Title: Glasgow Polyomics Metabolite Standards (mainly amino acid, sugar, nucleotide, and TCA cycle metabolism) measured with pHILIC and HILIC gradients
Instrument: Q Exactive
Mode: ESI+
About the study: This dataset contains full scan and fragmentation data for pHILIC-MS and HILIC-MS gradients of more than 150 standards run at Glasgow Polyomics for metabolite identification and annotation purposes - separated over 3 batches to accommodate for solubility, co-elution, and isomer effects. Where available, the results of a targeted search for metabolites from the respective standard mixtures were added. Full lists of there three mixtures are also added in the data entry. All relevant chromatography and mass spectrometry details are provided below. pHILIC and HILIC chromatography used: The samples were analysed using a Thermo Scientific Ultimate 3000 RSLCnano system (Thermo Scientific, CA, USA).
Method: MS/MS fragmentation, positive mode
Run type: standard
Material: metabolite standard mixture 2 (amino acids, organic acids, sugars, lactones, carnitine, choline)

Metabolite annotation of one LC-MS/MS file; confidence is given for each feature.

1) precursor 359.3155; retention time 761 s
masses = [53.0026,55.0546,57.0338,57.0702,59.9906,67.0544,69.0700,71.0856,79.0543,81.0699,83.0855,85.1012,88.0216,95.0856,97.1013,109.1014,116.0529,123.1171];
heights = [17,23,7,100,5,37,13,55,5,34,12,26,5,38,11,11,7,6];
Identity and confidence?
C21H42O4, seen as [M+H]+: MG 18:0. (monoacylglycerol)

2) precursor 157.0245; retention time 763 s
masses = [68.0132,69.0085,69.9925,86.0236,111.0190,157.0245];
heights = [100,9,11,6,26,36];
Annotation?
Neutral formula C5H4N2O4 ([M+H]+); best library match Orotic acid, SMILES O=C(O)c1cc(=O)[nH]c(=O)[nH]1. (Organoheterocyclic compounds / Diazines)

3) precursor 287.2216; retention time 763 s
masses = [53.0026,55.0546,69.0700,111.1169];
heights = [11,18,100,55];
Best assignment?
Level 2: 2,2,4-Trimethyl-1,3-pentadienol diisobutyrate | C16H30O4 | [M+H]+ | CC(C)C(=O)OCC(C)(C)C(OC(=O)C(C)C)C(C)C Regioisomers cannot be ruled out by MS2. Belongs to Carboxylic acids and derivatives.

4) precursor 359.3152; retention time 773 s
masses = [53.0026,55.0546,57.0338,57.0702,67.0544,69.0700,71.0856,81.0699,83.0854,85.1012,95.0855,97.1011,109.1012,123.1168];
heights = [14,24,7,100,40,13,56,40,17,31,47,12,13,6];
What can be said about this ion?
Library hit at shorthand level: MG 18:0 | C21H42O4 | [M+H]+. The spectrum gives chain length, not branching or attachment site. Belongs to monoacylglycerol.

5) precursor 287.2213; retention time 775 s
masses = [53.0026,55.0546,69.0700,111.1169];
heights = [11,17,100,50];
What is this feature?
Putatively 2,2,4-Trimethyl-1,3-pentadienol diisobutyrate (C16H30O4, [M+H]+): CC(C)C(=O)OCC(C)(C)C(OC(=O)C(C)C)C(C)C. Compound class: Carboxylic acids and derivatives.

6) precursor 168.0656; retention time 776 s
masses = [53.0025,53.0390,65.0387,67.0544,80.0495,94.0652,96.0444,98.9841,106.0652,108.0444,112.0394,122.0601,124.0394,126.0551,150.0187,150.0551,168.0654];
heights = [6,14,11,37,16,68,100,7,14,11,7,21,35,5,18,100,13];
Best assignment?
Best formula C8H9NO3 as [M+H]+; not identified further.

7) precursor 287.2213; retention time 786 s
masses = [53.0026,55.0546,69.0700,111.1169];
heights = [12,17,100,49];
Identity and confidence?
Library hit: 2,2,4-Trimethyl-1,3-pentadienol diisobutyrate; C16H30O4; [M+H]+; CC(C)(COC(=O)C(C)C)C(OC(=O)C(C)C)C(C)C. Belongs to Carboxylic acids and derivatives.

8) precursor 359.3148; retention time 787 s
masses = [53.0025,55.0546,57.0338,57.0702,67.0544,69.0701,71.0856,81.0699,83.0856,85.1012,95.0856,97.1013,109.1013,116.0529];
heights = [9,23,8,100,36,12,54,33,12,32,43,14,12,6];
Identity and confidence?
[M+H]+ of MG 18:0, C21H42O4; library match, given at the level the spectrum supports. The spectrum gives chain length, not branching or attachment site. Belongs to monoacylglycerol.

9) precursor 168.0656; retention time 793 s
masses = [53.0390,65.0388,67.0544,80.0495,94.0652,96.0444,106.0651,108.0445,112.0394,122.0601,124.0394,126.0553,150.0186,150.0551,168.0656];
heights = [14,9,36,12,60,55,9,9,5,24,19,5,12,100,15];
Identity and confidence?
Tentative: Pyridoxal (C8H9NO3, [M+H]+), Cc1ncc(CO)c(C=O)c1O, or a close isomer. Class: Pyridines and derivatives.

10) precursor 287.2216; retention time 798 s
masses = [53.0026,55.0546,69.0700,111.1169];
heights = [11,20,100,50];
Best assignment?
[M+H]+, C16H30O4, CC(C)C(=O)OCC(C)(C)C(OC(=O)C(C)C)C(C)C, 2,2,4-Trimethyl-1,3-pentadienol diisobutyrate [level 2] Regioisomers cannot be ruled out by MS2. Compound class: Carboxylic acids and derivatives.

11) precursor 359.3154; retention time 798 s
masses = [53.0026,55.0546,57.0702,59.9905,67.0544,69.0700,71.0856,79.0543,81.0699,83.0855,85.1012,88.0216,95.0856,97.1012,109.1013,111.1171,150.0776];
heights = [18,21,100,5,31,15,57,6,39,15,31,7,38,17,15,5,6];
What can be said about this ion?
Lipid MG 18:0 (C21H42O4, [M+H]+), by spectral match. (monoacylglycerol)

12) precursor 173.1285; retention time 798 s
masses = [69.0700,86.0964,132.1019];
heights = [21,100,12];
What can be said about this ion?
No confident match or formula.

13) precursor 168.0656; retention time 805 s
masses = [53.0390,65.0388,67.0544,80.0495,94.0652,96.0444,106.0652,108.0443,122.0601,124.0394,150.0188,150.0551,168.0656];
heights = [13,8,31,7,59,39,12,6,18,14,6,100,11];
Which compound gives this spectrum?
[M+H]+ of C8H9NO3. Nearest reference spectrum Pyridoxal, Cc1ncc(CO)c(C=O)c1O; the fit is partial, so an isomer is as likely. Belongs to Organoheterocyclic compounds / Pyridines and derivatives.

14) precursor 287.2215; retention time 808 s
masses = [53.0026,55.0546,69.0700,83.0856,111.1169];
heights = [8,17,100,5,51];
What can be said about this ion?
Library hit: 2,2,4-Trimethyl-1,3-pentadienol diisobutyrate; C16H30O4; [M+H]+; CC(C)C(=O)OCC(C)(C)C(OC(=O)C(C)C)C(C)C. No standard was run, so an isomer is possible. Compound class: Organic acids and derivatives > Carboxylic acids and derivatives.

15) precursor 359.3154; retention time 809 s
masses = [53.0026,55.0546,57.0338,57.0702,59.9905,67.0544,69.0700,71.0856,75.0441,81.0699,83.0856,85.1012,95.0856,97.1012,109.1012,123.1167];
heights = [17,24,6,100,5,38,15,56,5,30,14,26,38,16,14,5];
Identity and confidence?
Lipid MG 18:0 (C21H42O4, [M+H]+), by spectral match. Compound class: monoacylglycerol.

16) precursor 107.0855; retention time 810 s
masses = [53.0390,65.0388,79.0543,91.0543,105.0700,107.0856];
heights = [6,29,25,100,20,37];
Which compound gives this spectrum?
Unknown.

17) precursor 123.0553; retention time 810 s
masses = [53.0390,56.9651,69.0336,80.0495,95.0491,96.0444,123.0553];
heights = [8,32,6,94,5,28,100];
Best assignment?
Nicotinamide, C6H6N2O, [M+H]+, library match (level 2). SMILES NC(=O)c1cccnc1. Belongs to Organoheterocyclic compounds > Pyridines and derivatives.

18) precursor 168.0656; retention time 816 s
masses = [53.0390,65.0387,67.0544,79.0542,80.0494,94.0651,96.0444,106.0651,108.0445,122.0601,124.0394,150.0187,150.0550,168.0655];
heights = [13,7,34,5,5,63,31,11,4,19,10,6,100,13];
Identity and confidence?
Neutral formula C8H9NO3 ([M+H]+); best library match Pyridoxal, SMILES Cc1ncc(CO)c(C=O)c1O. Compound class: Organoheterocyclic compounds / Pyridines and derivatives.

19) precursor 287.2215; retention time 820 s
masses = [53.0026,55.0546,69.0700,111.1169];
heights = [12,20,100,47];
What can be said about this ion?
[M+H]+, C16H30O4, CC(C)C(=O)OCC(C)(C)C(OC(=O)C(C)C)C(C)C, 2,2,4-Trimethyl-1,3-pentadienol diisobutyrate [level 2]. Compound class: Carboxylic acids and derivatives.

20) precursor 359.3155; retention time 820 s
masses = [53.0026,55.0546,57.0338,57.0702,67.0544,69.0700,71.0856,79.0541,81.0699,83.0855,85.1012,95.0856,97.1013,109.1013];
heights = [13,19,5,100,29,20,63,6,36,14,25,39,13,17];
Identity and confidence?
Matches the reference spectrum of MG 18:0: C21H42O4, ion [M+H]+. The spectrum gives chain length, not branching or attachment site. Compound class: monoacylglycerol.

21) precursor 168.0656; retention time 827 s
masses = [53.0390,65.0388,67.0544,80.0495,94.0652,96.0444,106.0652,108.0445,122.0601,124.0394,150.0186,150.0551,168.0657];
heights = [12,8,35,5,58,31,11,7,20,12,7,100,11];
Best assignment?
[M+H]+ of C8H9NO3. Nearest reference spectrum Pyridoxal, Cc1ncc(CO)c(C=O)c1O; the fit is partial, so an isomer is as likely. Class: Pyridines and derivatives.

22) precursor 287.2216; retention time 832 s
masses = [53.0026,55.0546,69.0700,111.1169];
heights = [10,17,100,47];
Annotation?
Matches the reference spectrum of 2,2,4-Trimethyl-1,3-pentadienol diisobutyrate. Formula C16H30O4, ion [M+H]+, structure C(=O)(OC(C(C)C)C(C)(C)COC(=O)C(C)C)C(C)C. No standard was run, so an isomer is possible. (Organic acids and derivatives / Carboxylic acids and derivatives)

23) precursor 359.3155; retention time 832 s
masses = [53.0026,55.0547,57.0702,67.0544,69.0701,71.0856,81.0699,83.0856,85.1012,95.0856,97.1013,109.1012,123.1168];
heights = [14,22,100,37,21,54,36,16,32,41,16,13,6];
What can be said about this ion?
Lipid MG 18:0 (C21H42O4, [M+H]+), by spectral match. The spectrum gives chain length, not branching or attachment site. Belongs to monoacylglycerol.

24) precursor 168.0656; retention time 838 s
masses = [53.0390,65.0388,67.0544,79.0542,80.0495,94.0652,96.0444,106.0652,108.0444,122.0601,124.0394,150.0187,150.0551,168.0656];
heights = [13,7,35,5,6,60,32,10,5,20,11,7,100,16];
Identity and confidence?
Pyridoxal, C8H9NO3, [M+H]+, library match (level 2). SMILES c1(C)ncc(CO)c(C=O)c1O. Class: Pyridines and derivatives.

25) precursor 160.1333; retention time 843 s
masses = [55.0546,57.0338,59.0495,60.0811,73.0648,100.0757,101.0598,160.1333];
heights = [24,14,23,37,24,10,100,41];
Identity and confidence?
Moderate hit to 5-Aminovaleric acid betaine, C[N+](C)(C)CCCCC(=O)[O-]; C8H17NO2 as [M+H]+. The formula is firmer than the structure. The isomer 4-aminovaleric acid betaine (CC(CCC(=O)[O-])[N+](C)(C)C) fits about as well. Class: Fatty Acyls.

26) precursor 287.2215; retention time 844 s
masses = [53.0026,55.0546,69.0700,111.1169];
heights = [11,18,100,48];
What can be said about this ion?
2,2,4-Trimethyl-1,3-pentadienol diisobutyrate, C16H30O4, [M+H]+, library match (level 2). SMILES C(OC(=O)C(C)C)(C(C)C)C(C)(C)COC(=O)C(C)C. Compound class: Organic acids and derivatives / Carboxylic acids and derivatives.

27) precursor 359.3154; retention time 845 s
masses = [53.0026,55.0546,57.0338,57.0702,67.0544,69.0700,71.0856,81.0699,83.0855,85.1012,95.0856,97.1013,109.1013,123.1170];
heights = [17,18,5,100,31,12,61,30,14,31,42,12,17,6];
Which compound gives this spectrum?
[M+H]+ of MG 18:0, C21H42O4; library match, given at the level the spectrum supports. (monoacylglycerol)

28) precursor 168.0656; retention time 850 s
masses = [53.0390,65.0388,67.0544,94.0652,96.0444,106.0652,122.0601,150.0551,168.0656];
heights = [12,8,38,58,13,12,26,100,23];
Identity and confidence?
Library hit: Pyridoxal; C8H9NO3; [M+H]+; Cc1ncc(CO)c(C=O)c1O. (Organoheterocyclic compounds > Pyridines and derivatives)

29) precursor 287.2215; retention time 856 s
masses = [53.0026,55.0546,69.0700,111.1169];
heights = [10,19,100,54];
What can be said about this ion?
C16H30O4, seen as [M+H]+. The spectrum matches 2,2,4-Trimethyl-1,3-pentadienol diisobutyrate, CC(C)C(=O)OCC(C)(C)C(OC(=O)C(C)C)C(C)C (MSI level 2). (Organic acids and derivatives / Carboxylic acids and derivatives)
